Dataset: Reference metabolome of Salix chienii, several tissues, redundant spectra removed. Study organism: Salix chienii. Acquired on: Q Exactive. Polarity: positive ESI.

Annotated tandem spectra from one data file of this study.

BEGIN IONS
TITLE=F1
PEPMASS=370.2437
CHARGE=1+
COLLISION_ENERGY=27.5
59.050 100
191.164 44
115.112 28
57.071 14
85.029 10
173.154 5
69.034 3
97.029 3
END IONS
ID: Likely formula C16H32O8 ([M+NH4]+, ion C16H36NO8+).
Possible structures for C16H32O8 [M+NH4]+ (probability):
  CCCCOCC(C)OCC(C)OC1OC(CO)C(O)C(O)C1O (in silico) (0.17)
  not listed (0.83)
Annotated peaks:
  57.071: C4H9+
  59.050: C3H7O+
  85.029: C4H5O2+
  115.112: C7H15O+
  173.154: C10H21O2+
  191.164: C10H23O3+

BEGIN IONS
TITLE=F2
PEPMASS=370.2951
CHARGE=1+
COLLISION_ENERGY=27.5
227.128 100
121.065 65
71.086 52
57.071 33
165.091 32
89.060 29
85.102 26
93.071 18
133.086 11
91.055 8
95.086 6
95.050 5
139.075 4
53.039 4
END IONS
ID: Likely formula C21H36O4 ([M+NH4]+, ion C21H40NO4+).
Possible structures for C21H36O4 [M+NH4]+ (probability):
  CCCCCCC(C)(C)c1ccc(OCCOCCOCCO)cc1 (0.29)
  not listed (0.71)
Annotated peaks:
  57.071: C4H9+
  71.086: C5H11+
  85.102: C6H13+
  91.055: C7H7+
  93.071: C7H9+
  95.050: C6H7O+
  95.086: C7H11+
  121.065: C8H9O+
  139.075: C8H11O2+
  165.091: C10H13O2+
  227.128: C12H19O4+

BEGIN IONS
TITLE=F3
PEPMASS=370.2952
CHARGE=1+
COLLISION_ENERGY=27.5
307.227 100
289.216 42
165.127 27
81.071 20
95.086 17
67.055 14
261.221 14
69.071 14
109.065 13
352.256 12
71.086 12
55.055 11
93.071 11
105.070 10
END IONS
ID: Likely formula C21H36O4 ([M+NH4]+, ion C21H40NO4+).
Annotated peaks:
  55.055: C4H7+
  67.055: C5H7+
  69.071: C5H9+
  71.086: C5H11+
  81.071: C6H9+
  93.071: C7H9+
  95.086: C7H11+
  105.070: C8H9+
  109.065: C7H9O+
  165.127: C11H17O+
  261.221: C18H29O+
  289.216: C19H29O2+
  307.227: C19H31O3+

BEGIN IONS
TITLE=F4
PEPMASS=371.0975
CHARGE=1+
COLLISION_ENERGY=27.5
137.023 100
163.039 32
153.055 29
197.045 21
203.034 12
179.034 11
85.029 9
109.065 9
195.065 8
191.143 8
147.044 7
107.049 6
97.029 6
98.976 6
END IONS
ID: Ion formula C16H19O10+; adduct and structure open.
Annotated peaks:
  85.029: C4H5O2+
  97.029: C5H5O2+
  107.049: C7H7O+
  109.065: C7H9O+
  137.023: C7H5O3+
  147.044: C9H7O2+
  153.055: C8H9O3+
  163.039: C9H7O3+
  179.034: C9H7O4+
  195.065: C10H11O4+
  197.045: C9H9O5+
  203.034: C11H7O4+

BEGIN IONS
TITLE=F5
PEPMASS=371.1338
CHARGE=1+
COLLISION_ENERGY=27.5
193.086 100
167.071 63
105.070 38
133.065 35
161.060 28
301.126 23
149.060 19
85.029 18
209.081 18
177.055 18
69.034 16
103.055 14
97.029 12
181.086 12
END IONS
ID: Ion formula C17H23O9+; adduct and structure open.
Annotated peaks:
  69.034: C4H5O+
  85.029: C4H5O2+
  97.029: C5H5O2+
  103.055: C8H7+
  105.070: C8H9+
  133.065: C9H9O+
  149.060: C9H9O2+
  161.060: C10H9O2+
  167.071: C9H11O3+
  177.055: C10H9O3+
  181.086: C10H13O3+
  193.086: C11H13O3+
  209.081: C11H13O4+
